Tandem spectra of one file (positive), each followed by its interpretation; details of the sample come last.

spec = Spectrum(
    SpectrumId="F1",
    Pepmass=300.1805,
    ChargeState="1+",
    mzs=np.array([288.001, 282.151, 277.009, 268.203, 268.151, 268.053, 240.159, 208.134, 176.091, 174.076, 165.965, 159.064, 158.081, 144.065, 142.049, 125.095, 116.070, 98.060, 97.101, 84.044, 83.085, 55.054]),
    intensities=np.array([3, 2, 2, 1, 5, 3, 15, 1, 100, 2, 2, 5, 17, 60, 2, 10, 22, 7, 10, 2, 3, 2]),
    assignment=["", "", "", "", "", "", "C13H22NO3+ (loss of C2H4O2)", "", "C7H14NO4+", "", "", "C7H11O4+", "C7H12NO3+", "C6H10NO3+", "", "C8H13O+", "C5H10NO2+", "C5H8NO+", "C7H13+", "", "", ""]
)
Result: Ion formula C15H26NO5+; adduct and structure open. Eluted at 7.3 min.

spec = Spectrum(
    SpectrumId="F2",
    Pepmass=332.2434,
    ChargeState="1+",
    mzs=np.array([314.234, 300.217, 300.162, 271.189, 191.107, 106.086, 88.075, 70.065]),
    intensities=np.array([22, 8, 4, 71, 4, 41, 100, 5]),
    assignment=["", "", "", "C15H27O4+ (loss of C2H7NO)", "", "C4H12NO2+", "C4H10NO+", "C4H8N+"]
)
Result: C17H34NO5+; most likely C17H33NO5 as [M+H]+. No structure assigned. Eluted at 6.8 min.
Possible structures for C17H33NO5 [M+H]+ (probability): O=C(O)CCCCCCCCCCCC(=O)OCCNCCO (in silico): 21% | not listed: 79%

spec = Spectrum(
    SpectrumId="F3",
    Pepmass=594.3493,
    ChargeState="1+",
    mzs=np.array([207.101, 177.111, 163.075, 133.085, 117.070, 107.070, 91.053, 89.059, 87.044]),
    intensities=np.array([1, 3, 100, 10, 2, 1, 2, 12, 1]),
    assignment=["", "", "C10H11O2+", "C6H13O3+", "", "", "", "C4H9O2+", ""]
)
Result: C28H52NO12+; most likely C28H48O12 as [M+NH4]+. No structure assigned. Eluted at 6.4 min.
Possible structures for C28H48O12 [M+NH4]+ (probability): O=C(Cc1ccccc1)OCCOCCOCCOCCOCCOCCOCCOCCOCCOCCO (in silico): 21% | O=C(CCOCCOCCOCCOCCOCCOCCOCCOCCOCCO)OCc1ccccc1: 4% | not listed: 75%

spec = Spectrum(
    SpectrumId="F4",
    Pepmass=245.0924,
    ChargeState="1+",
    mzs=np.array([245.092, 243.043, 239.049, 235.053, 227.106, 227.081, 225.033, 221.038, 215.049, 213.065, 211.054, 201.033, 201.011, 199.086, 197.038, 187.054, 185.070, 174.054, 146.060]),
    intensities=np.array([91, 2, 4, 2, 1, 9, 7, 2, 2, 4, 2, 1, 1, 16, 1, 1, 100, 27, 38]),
    assignment=["precursor", "", "", "", "", "C13H11N2O2+ (loss of H2O)", "", "", "", "", "", "", "", "C12H11N2O+ (loss of CH2O2)", "", "", "C11H9N2O+ (loss of C2H4O2)", "C10H8NO2+ (loss of C3H5NO)", "C9H8NO+ (loss of C4H5NO2)"]
)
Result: C13H13N2O3+; most likely C13H12N2O3 as [M+H]+. No structure assigned. Eluted at 6.2 min.
Possible structures for C13H12N2O3 [M+H]+ (probability): methyl 2-(isoquinoline-1-carbonylamino)acetate, COC(=O)CNC(=O)c1nccc2ccccc12: 17% | not listed: 83%

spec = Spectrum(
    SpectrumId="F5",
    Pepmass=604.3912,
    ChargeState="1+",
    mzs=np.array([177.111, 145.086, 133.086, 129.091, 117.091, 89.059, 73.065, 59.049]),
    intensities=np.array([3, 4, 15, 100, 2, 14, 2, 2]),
    assignment=["", "", "C6H13O3+", "C7H13O2+", "", "C4H9O2+", "", ""]
)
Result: C27H58NO13+; most likely C27H54O13 as [M+NH4]+. No structure assigned. Eluted at 6.3 min.
Possible structures for C27H54O13 [M+NH4]+ (probability): CCC(C)C(=O)OCCOCCOCCOCCOCCOCCOCCOCCOCCOCCOCCO: 23% | CC(C)CC(=O)OCCOCCOCCOCCOCCOCCOCCOCCOCCOCCOCCO (in silico): 6% | CCCCC(=O)OCCOCCOCCOCCOCCOCCOCCOCCOCCOCCOCCO (in silico): 5% | not listed: 66%

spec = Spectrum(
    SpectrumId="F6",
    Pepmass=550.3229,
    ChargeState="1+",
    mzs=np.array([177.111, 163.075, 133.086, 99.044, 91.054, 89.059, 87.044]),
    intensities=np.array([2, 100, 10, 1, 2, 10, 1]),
    assignment=["", "C10H11O2+", "C6H13O3+", "", "", "C4H9O2+", ""]
)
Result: C26H48NO11+; most likely C26H44O11 as [M+NH4]+. No structure assigned. Class: Benzene and substituted derivatives. Eluted at 6.3 min.
Possible structures for C26H44O11 [M+NH4]+ (probability): O=C(Cc1ccccc1)OCCOCCOCCOCCOCCOCCOCCOCCOCCO (in silico): 21% | not listed: 79%

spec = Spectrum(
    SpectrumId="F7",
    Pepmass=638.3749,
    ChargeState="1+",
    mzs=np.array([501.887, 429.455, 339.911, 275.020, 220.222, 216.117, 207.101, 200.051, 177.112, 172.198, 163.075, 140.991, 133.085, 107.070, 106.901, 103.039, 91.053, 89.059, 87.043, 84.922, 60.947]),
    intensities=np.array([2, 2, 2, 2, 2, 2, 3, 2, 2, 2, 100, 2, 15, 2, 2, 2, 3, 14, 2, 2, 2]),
    assignment=["", "", "", "", "", "", "", "", "", "", "C10H11O2+", "", "C6H13O3+", "", "", "", "", "C4H9O2+", "", "", ""]
)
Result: C30H56NO13+; most likely C30H52O13 as [M+NH4]+. No structure assigned. Eluted at 6.5 min.
Possible structures for C30H52O13 [M+NH4]+ (probability): O=C(Cc1ccccc1)OCCOCCOCCOCCOCCOCCOCCOCCOCCOCCOCCO (in silico): 18% | not listed: 82%

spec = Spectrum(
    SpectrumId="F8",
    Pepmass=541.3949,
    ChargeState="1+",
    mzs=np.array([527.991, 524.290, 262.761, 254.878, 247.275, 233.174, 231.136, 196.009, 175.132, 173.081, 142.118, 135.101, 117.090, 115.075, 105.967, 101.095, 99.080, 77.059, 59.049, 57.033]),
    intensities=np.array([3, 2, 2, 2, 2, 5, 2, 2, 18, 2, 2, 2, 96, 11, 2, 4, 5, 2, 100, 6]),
    assignment=["", "", "", "", "", "C12H25O4+", "", "", "C9H19O3+", "", "", "", "C6H13O2+", "C6H11O2+", "", "C6H13O+", "C6H11O+", "", "C3H7O+", "C3H5O+"]
)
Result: [M+H]+ of PPG (9) (C27H56O10); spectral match. CC(O)COC(C)COC(C)COC(C)COC(C)COC(C)COC(C)COC(C)COC(C)CO. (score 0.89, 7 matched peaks). Eluted at 7.7 min.

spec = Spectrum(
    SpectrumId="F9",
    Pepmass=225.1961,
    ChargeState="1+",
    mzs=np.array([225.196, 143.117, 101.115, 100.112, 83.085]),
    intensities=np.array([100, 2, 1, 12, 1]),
    assignment=["precursor", "C7H15N2O+ (piece *NC(=O)NC1CCCCC1)", "", "C6H14N+ (piece *NC1CCCCC1)", "C6H11+ (piece *C1CCCCC1)"]
)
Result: C13H24N2O, seen as [M+H]+; assigned to Dicyclohexylurea, O=C(NC1CCCCC1)NC1CCCCC1. Eluted at 7.4 min.
Possible structures for C13H24N2O [M+H]+ (probability): Dicyclohexylurea, O=C(NC1CCCCC1)NC1CCCCC1: 98% | not listed: 2%

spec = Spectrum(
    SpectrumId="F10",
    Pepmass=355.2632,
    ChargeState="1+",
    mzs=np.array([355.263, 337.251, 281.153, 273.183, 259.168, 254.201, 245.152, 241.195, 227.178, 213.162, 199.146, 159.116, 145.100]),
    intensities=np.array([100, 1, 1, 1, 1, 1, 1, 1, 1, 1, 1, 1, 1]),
    assignment=["precursor", "C24H33O+ (loss of H2O)", "", "C18H25O2+ (loss of C6H10)", "C17H23O2+ (loss of C7H12)", "", "C16H21O2+", "C18H25+", "C17H23+", "C16H21+", "", "C12H15+", "C11H13+"]
)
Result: Ion formula C24H35O2+; adduct and structure open. Eluted at 7.7 min.

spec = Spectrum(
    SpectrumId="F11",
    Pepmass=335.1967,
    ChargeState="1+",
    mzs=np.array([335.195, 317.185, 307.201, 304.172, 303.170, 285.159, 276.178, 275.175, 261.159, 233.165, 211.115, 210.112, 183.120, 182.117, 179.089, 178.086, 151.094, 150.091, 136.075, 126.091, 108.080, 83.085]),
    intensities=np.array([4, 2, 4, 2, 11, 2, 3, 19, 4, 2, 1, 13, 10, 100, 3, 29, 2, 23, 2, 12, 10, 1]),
    assignment=["precursor", "", "", "", "C17H23N2O3+ (loss of CH4O)", "", "", "C16H23N2O2+ (loss of C2H4O2)", "C15H21N2O2+ (loss of C3H6O2)", "", "", "C11H16NO3+", "", "C10H16NO2+", "", "C10H12NO2+", "", "C9H12NO+", "", "C7H12NO+", "C7H10N+", ""]
)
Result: C18H27N2O4+; most likely C18H26N2O4 as [M+H]+. No structure assigned. Eluted at 6.3 min.

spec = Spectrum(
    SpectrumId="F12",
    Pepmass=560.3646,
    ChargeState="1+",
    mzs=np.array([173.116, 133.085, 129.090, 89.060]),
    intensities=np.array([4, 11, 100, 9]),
    assignment=["", "C6H13O3+", "C7H13O2+", "C4H9O2+"]
)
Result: C25H54NO12+; most likely C25H50O12 as [M+NH4]+. No structure assigned. Eluted at 6.2 min.
Possible structures for C25H50O12 [M+NH4]+ (probability): CCC(C)C(=O)OCCOCCOCCOCCOCCOCCOCCOCCOCCOCCO: 19% | CCCCC(=O)OCCOCCOCCOCCOCCOCCOCCOCCOCCOCCO (in silico): 7% | CC(C)CC(=O)OCCOCCOCCOCCOCCOCCOCCOCCOCCOCCO (in silico): 5% | not listed: 69%

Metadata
Source given for the study: environmental samples
Instrument: LTQ Orbitrap Elite
Study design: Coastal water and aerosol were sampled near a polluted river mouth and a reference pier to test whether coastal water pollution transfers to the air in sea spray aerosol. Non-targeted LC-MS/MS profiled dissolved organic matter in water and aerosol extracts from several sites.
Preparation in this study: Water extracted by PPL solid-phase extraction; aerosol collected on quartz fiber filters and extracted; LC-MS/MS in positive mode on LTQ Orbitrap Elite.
Run details: site: Tijuana River; setting: river water (Tijuana River); method: LC-MS/MS positive mode, LTQ Orbitrap Elite; material: seawater or river water; latitude and longitude as deposited: 32.55 N, 117.08 W; extract: PPL solid-phase extraction
Title: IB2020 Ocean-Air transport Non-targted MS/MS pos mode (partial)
